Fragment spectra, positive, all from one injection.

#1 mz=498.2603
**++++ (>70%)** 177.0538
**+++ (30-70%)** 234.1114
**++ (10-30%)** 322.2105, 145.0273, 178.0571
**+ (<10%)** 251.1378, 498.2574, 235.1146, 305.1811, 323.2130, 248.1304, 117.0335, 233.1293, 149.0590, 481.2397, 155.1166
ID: C27H35N3O6, [M+H]+: Di-feruloyl-spermidine or an isomer (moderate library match). COc1cc(C=CC(=O)NCCCCNCCCNC(=O)C=Cc2ccc(O)c(OC)c2)ccc1O. (Benzenoids > Phenols). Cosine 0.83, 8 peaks. RT = 3.8 min.
Peaks: m/z 498.2574 C27H36N3O6+ (precursor); m/z 322.2105 C17H28N3O3+; m/z 234.1114 C13H16NO3+; m/z 177.0538 C10H9O3+; m/z 145.0273 C9H5O2+

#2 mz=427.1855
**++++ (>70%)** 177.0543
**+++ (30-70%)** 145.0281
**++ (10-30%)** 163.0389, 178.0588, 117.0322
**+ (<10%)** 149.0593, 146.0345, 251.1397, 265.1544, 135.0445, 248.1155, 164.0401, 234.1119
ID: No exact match. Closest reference: Feruloylputrescine, COc1cc(C=CC(=O)NCCCCN)ccc1O ([M+H]+ 265.1547), shifted by +162.0317 (+C9H6O3). That gives C23H26N2O6 ([M+H]+). Probably a caffeoyl group added; the site is not known. Treat the relationship as a lead only. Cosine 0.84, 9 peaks. RT = 4.1 min.
Peaks: m/z 265.1544 C14H21N2O3+; m/z 234.1119 C13H16NO3+; m/z 177.0543 C10H9O3+; m/z 149.0593 C9H9O2+; m/z 145.0281 C9H5O2+; m/z 135.0445 C8H7O2+; m/z 117.0322 C8H5O+

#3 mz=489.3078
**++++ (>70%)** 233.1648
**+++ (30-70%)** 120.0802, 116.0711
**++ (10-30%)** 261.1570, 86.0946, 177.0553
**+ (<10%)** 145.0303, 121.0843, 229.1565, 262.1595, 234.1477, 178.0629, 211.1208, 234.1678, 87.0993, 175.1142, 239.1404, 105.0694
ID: C26H41N4O5+; most likely C26H40N4O5 as [M+H]+. No structure assigned. Likely class: Polypeptides. RT = 4.2 min.
Peaks: m/z 261.1570 C15H21N2O2+; m/z 234.1477 C14H20NO2+; m/z 233.1648 C14H21N2O+; m/z 211.1208 C14H15N2+; m/z 120.0802 C8H10N+; m/z 116.0711 C5H10NO2+; m/z 105.0694 C8H9+

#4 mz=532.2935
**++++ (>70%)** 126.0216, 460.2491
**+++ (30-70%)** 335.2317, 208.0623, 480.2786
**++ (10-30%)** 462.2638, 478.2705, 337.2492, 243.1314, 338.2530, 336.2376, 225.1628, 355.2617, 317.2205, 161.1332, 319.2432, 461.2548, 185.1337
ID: C26H46NO8S+; most likely C26H45NO8S as [M+H]+. No structure assigned. Likely class: Steroids and steroid derivatives. RT = 4.2 min.
Peaks: m/z 460.2491 C26H38NO4S+ (loss of H8O4); m/z 355.2617 C24H35O2+; m/z 338.2530 C16H36NO6+; m/z 337.2492 C24H33O+; m/z 319.2432 C21H35S+; m/z 225.1628 C17H21+; m/z 208.0623 C7H14NO4S+; m/z 126.0216 C2H8NO3S+
Possible structures for C26H45NO8S [M+H]+ (probability): CC(CCC(=O)NCCS(=O)(=O)O)C1CCC2C3C(O)CC4C(O)C(O)CCC4(C)C3CC(O)C12C: 0.10; CC(CCC(=O)NCCS(=O)(=O)O)C1CCC2(O)C3C(O)CC4CC(O)CC(O)C4(C)C3CCC12C: 0.10; CC(CCC(=O)NCCS(=O)(=O)O)C1CCC2C3C(O)C(O)C4CC(O)CCC4(C)C3CC(O)C12C (in silico): 0.07; something else: 0.73

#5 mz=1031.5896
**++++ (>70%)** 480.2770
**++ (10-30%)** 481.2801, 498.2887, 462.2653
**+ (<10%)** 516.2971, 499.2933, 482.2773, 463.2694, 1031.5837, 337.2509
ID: Ion formula C52H91N2O14S2+; adduct and structure open. Likely class: Steroids and steroid derivatives. RT = 4.3 min.
Peaks: m/z 1031.5837 C52H91N2O14S2+ (precursor); m/z 482.2773 C22H44NO8S+
Possible structures for C26H45NO7S [2M+H]+ (probability): taurohyocholic acid, CC(CCC(=O)NCCS(=O)(=O)O)C1CCC2C3C(O)C(O)C4CC(O)CCC4(C)C3CCC12C: 0.30; something else: 0.70

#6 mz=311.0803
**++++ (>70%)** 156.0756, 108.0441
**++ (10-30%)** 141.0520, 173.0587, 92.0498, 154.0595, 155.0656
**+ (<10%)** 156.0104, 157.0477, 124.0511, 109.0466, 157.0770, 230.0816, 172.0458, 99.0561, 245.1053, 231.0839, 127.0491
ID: C12H14N4O4S, [M+H]+: Sulfadimethoxine or an isomer (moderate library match). COc1cc(NS(=O)(=O)c2ccc(N)cc2)nc(OC)n1 The isomer Sulfadoxine (COc1ncnc(NS(=O)(=O)c2ccc(N)cc2)c1OC) fits about as well. Belongs to Benzene and substituted derivatives. RT = 4.3 min.
Peaks: m/z 156.0756 C6H10N3O2+; m/z 156.0104 C6H6NO2S+; m/z 154.0595 C6H8N3O2+; m/z 141.0520 C5H7N3O2+•; m/z 127.0491 C5H7N2O2+; m/z 108.0441 C6H6NO+; m/z 92.0498 C6H6N+

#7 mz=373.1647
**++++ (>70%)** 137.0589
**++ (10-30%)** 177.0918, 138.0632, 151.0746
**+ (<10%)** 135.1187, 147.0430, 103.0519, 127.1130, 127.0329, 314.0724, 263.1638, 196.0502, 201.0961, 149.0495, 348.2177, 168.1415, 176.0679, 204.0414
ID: C21H25O6+; most likely C21H24O6 as [M+H]+. No structure assigned. RT = 4.3 min.
Peaks: m/z 151.0746 C9H11O2+; m/z 147.0430 C9H7O2+; m/z 137.0589 C8H9O2+
Possible structures for C21H24O6 [M+H]+ (probability): arctigenin, COc1cc(CC2C(=O)OCC2Cc2ccc(OC)c(OC)c2)ccc1O: 0.23; Tetrahydrocurcumin, COc1cc(CCC(=O)CC(=O)CCc2ccc(O)c(OC)c2)ccc1O: 0.05; something else: 0.72

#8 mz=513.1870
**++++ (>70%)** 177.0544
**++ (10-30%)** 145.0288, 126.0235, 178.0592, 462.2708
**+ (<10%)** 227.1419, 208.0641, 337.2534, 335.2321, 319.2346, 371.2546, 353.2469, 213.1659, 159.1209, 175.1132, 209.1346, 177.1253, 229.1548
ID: Unassigned. RT = 4.3 min

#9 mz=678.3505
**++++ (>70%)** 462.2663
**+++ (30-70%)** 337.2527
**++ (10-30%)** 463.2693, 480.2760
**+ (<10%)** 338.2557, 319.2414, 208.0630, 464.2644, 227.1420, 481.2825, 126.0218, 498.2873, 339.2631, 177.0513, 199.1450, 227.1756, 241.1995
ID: C32H56NO12S+; most likely C32H55NO12S as [M+H]+. No structure assigned. Likely class: Steroids and steroid derivatives. RT = 4.3 min.
Peaks: m/z 481.2825 C23H45O8S+; m/z 462.2663 C22H40NO9+; m/z 319.2414 C24H31+; m/z 227.1420 C16H19O+; m/z 208.0630 C7H14NO4S+; m/z 126.0218 C2H8NO3S+
Possible structures for C32H55NO12S [M+H]+ (probability): CC(CCC(=O)NCCS(=O)(=O)O)C1CCC2C3C(O)CC4CC(OC5OC(CO)C(O)C(O)C5O)CCC4(C)C3CC(O)C12C: 0.43; something else: 0.57

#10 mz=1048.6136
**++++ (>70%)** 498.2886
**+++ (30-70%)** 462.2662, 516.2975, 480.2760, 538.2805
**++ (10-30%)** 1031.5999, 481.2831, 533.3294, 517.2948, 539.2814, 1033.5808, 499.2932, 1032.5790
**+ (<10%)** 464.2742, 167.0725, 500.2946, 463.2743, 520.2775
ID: Ion formula C52H94N3O14S2+; adduct and structure open. Another ion of the same compound would help confirm this. RT = 4.6 min.
Peaks: m/z 1032.5790 C51H90N3O14S2+ (loss of CH4); m/z 167.0725 C6H15O3S+

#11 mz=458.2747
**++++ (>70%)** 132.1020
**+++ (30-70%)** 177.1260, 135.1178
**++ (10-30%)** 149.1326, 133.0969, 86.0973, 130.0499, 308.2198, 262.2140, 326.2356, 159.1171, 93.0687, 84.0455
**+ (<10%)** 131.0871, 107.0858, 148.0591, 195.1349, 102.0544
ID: Ion formula C23H40NO8+; adduct and structure open. Likely class: Carboxylic acids and derivatives. RT = 4.7 min.
Peaks: m/z 308.2198 C18H30NO3+; m/z 262.2140 C17H28NO+; m/z 177.1260 C12H17O+; m/z 159.1171 C12H15+; m/z 149.1326 C11H17+; m/z 148.0591 C5H10NO4+; m/z 132.1020 C6H14NO2+; m/z 130.0499 C5H8NO3+; m/z 107.0858 C8H11+; m/z 102.0544 C4H8NO2+; m/z 93.0687 C7H9+

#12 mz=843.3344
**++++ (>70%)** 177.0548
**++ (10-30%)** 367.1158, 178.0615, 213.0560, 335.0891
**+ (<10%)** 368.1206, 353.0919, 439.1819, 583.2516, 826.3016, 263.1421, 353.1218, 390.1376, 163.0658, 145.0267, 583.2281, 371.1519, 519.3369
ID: Not annotated. RT = 5.1 min

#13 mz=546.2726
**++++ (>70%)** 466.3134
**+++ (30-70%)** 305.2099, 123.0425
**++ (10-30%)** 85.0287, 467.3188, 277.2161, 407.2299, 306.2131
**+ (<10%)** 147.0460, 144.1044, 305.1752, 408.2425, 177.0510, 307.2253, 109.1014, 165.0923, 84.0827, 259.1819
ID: C26H44NO9S+; most likely C26H43NO9S as [M+H]+. No structure assigned. RT = 5.3 min.
Peaks: m/z 466.3134 C26H44NO6+ (loss of SO3); m/z 307.2253 C19H31O3+; m/z 305.2099 C19H29O3+; m/z 277.2161 C18H29O2+; m/z 147.0460 C6H11O2S+; m/z 123.0425 C7H7O2+; m/z 109.1014 C8H13+; m/z 85.0287 C4H5O2+
Possible structures for C26H43NO9S [M+H]+ (probability): C[N+](C)(C)CC(CC(=O)[O-])OC(=O)CCCCCCCCCCCCc1cc(O)cc(OS(=O)(=O)O)c1 (in silico): 0.22; something else: 0.78

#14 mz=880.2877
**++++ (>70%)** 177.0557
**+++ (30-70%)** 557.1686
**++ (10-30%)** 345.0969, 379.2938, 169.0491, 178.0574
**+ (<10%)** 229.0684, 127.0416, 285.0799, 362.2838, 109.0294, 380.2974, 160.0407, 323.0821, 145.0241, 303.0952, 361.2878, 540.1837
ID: Ion formula C40H50NO21+; adduct and structure open. Likely class: Carboxylic acids and derivatives. RT = 5.3 min.
Peaks: m/z 557.1686 C21H33O17+; m/z 540.1837 C28H30NO10+; m/z 362.2838 C26H36N+; m/z 361.2878 C27H37+; m/z 345.0969 C18H17O7+; m/z 285.0799 C9H17O10+; m/z 229.0684 C10H13O6+; m/z 177.0557 C13H7N+•; m/z 169.0491 C8H9O4+

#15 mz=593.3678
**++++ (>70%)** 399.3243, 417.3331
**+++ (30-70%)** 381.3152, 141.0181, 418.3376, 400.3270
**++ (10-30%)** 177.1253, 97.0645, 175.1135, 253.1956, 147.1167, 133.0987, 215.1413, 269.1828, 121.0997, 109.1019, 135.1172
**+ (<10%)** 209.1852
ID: C33H53O9+; most likely C33H52O9 as [M+H]+. No structure assigned. Likely class: Steroids and steroid derivatives. RT = 5.8 min.
Peaks: m/z 417.3331 C27H45O3+; m/z 399.3243 C27H43O2+; m/z 381.3152 C27H41O+; m/z 253.1956 C19H25+; m/z 215.1413 C15H19O+; m/z 147.1167 C11H15+; m/z 141.0181 C6H5O4+; m/z 135.1172 C10H15+; m/z 121.0997 C9H13+; m/z 97.0645 C6H9O+

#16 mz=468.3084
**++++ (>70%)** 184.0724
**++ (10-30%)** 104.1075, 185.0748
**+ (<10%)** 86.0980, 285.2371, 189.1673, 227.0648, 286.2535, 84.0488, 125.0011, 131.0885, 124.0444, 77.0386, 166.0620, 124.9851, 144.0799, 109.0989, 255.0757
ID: [M+H]+ of LPC 14:0, C22H46NO7P (rule-based lipid annotation). RT = 6.1 min.
Peaks: m/z 286.2535 C20H32N+; m/z 184.0724 C5H15NO4P+; m/z 166.0620 C5H13NO3P+; m/z 104.1075 C5H14NO+; m/z 77.0386 C6H5+

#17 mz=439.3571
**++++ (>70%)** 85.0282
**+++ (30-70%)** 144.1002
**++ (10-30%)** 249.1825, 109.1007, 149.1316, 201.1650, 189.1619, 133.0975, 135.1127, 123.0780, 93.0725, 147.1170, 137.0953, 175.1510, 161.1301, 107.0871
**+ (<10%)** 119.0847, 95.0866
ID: Ion formula C30H47O2+; adduct and structure open. RT = 6.2 min.
Peaks: m/z 249.1825 C16H25O2+; m/z 189.1619 C14H21+; m/z 149.1316 C11H17+; m/z 147.1170 C11H15+; m/z 137.0953 C9H13O+; m/z 119.0847 C9H11+; m/z 109.1007 C8H13+; m/z 85.0282 C4H5O2+

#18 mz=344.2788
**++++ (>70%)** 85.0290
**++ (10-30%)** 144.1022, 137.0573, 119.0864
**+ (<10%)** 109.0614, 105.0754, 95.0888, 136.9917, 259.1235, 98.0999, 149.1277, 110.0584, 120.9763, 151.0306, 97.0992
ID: Ion formula C19H38NO4+; adduct and structure open. Likely class: Fatty Acyls. RT = 6.3 min.
Peaks: m/z 144.1022 C7H14NO2+; m/z 85.0290 C4H5O2+

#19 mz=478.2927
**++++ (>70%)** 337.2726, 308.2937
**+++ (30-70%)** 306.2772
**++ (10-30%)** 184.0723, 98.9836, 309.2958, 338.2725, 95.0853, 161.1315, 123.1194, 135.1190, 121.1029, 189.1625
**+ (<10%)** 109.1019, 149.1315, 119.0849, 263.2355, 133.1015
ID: Ion formula C23H45NO7P+; adduct and structure open. Likely class: Glycerophospholipids. RT = 6.4 min.
Peaks: m/z 337.2726 C21H37O3+; m/z 308.2937 C20H38NO+; m/z 306.2772 C20H36NO+; m/z 263.2355 C18H31O+; m/z 189.1625 C14H21+; m/z 184.0723 C5H15NO4P+; m/z 161.1315 C12H17+; m/z 149.1315 C11H17+; m/z 133.1015 C10H13+; m/z 119.0849 C9H11+; m/z 98.9836 H4O4P+; m/z 95.0853 C7H11+

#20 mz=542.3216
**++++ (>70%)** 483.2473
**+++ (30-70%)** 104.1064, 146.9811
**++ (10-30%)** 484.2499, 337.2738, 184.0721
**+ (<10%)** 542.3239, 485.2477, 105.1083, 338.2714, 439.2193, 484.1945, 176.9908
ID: C26H50NNaO7P+; most likely C26H50NO7P as [M+Na]+. No structure assigned. Likely class: Glycerophospholipids. RT = 6.4 min.
Peaks: m/z 542.3239 C26H50NNaO7P+ (precursor); m/z 483.2473 C23H41NaO7P+ (loss of C3H9N); m/z 337.2738 C21H37O3+; m/z 146.9811 C2H5NaO4P+; m/z 104.1064 C5H14NO+

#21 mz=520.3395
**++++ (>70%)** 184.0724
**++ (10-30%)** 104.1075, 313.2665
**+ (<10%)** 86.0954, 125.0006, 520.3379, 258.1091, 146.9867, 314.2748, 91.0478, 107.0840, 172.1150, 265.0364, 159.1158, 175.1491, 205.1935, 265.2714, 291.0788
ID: [M+H]+ of LPC 18:2, C26H50NO7P (rule-based lipid annotation). RT = 6.6 min.
Peaks: m/z 520.3379 C26H51NO7P+ (precursor); m/z 258.1091 C8H21NO6P+; m/z 184.0724 C5H15NO4P+; m/z 104.1075 C5H14NO+; m/z 86.0954 C5H12N+

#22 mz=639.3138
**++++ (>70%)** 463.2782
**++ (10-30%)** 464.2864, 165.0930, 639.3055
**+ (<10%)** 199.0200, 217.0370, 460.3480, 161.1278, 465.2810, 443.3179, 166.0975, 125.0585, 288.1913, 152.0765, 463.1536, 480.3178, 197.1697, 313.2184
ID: C34H48NaO10+; most likely C34H48O10 as [M+Na]+. No structure assigned. RT = 6.6 min.
Peaks: m/z 639.3055 C34H48NaO10+ (precursor); m/z 464.2864 C28H41NaO4+•; m/z 463.2782 C28H40NaO4+; m/z 199.0200 C6H8NaO6+

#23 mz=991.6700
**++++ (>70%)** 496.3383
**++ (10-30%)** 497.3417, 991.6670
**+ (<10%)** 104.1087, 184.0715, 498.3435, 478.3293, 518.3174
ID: Ion formula C48H101N2O14P2+; adduct and structure open. Likely class: Glycerophospholipids. RT = 6.7 min.
Peaks: m/z 991.6670 C48H101N2O14P2+ (precursor); m/z 184.0715 C5H15NO4P+

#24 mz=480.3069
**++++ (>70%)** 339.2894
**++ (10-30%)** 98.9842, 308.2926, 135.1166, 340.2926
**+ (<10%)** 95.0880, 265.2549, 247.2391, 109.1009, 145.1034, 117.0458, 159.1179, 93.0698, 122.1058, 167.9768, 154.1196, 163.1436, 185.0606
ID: lysophosphatidylethanolamine; LPE 18:1; C23H46NO7P; [M+H]+. RT = 6.7 min.
Peaks: m/z 339.2894 C21H39O3+; m/z 308.2926 C20H38NO+; m/z 135.1166 C10H15+; m/z 109.1009 C8H13+; m/z 98.9842 H4O4P+; m/z 93.0698 C7H9+

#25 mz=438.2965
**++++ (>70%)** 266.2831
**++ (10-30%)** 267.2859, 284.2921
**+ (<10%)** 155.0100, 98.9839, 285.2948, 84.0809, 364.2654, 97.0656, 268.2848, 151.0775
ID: Tentative: LPE O-16:1 (C21H44NO6P, [M+H]+). Compound class: ether lysophosphatidylethanolamine. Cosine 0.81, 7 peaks. RT = 6.8 min.
Peaks: m/z 284.2921 C18H38NO+; m/z 266.2831 C18H36N+; m/z 155.0100 C3H8O5P+; m/z 98.9839 H4O4P+; m/z 84.0809 C5H10N+

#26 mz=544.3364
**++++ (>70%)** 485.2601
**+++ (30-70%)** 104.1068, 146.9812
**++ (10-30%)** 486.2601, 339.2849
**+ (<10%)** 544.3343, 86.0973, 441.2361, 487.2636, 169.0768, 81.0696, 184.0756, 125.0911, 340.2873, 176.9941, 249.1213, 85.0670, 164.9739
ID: C26H52NO7P, [M+Na]+: LPC 18:1 or an isomer (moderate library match). Class: lysophosphatidylcholine. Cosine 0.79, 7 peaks. RT = 6.9 min.
Peaks: m/z 544.3343 C26H52NNaO7P+ (precursor); m/z 485.2601 C23H43NaO7P+ (loss of C3H9N); m/z 441.2361 C21H39NaO6P+; m/z 339.2849 C19H40NaO3+; m/z 146.9812 C2H5NaO4P+; m/z 104.1068 C5H14NO+; m/z 81.0696 C6H9+

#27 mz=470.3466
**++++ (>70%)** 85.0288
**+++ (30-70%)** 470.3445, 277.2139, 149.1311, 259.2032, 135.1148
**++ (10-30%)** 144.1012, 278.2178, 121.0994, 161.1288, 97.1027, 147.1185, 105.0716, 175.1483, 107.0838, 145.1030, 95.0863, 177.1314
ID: Level 3: CAR 19:2;O2 | C26H47NO6 | [M+H]+. RT = 6.9 min.
Peaks: m/z 470.3445 C26H48NO6+ (precursor); m/z 277.2139 C18H29O2+; m/z 175.1483 C13H19+; m/z 149.1311 C11H17+; m/z 144.1012 C7H14NO2+; m/z 85.0288 C4H5O2+

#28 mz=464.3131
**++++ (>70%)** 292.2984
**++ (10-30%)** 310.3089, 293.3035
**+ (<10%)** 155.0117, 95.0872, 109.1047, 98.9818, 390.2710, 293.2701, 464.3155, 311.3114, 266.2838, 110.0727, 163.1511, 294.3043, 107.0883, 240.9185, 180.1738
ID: C23H47NO6P+; most likely C23H46NO6P as [M+H]+. No structure assigned. Likely class: Glycerophospholipids. RT = 6.9 min.
Peaks: m/z 464.3155 C23H47NO6P+ (precursor); m/z 310.3089 C20H40NO+; m/z 292.2984 C20H38N+
Possible structures for C23H46NO6P [M+H]+ (probability): CCCCCC=CCC=CCCCCCCCCNCCOP(=O)(O)OCC(O)CO (in silico): 0.14; something else: 0.86

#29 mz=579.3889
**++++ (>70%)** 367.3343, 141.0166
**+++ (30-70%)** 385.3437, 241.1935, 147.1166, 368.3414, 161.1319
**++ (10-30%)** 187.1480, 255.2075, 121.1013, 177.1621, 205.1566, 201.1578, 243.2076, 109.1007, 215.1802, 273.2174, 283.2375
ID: Ion formula C33H55O8+; adduct and structure open. Likely class: Steroids and steroid derivatives. RT = 6.9 min.
Peaks: m/z 385.3437 C27H45O+; m/z 368.3414 C27H44+•; m/z 367.3343 C27H43+; m/z 241.1935 C18H25+; m/z 205.1566 C14H21O+; m/z 187.1480 C14H19+; m/z 177.1621 C13H21+; m/z 161.1319 C12H17+; m/z 147.1166 C11H15+; m/z 141.0166 C6H5O4+; m/z 121.1013 C9H13+; m/z 109.1007 C8H13+

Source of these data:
Source: Mus musculus
MS platform: maXis
Preparation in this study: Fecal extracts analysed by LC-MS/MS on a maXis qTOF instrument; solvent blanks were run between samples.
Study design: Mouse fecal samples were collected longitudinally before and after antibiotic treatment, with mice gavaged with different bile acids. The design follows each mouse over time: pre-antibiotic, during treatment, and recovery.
Material: feces
Method: maXis qTOF, LC-MS/MS
Time: week 1
Treatment: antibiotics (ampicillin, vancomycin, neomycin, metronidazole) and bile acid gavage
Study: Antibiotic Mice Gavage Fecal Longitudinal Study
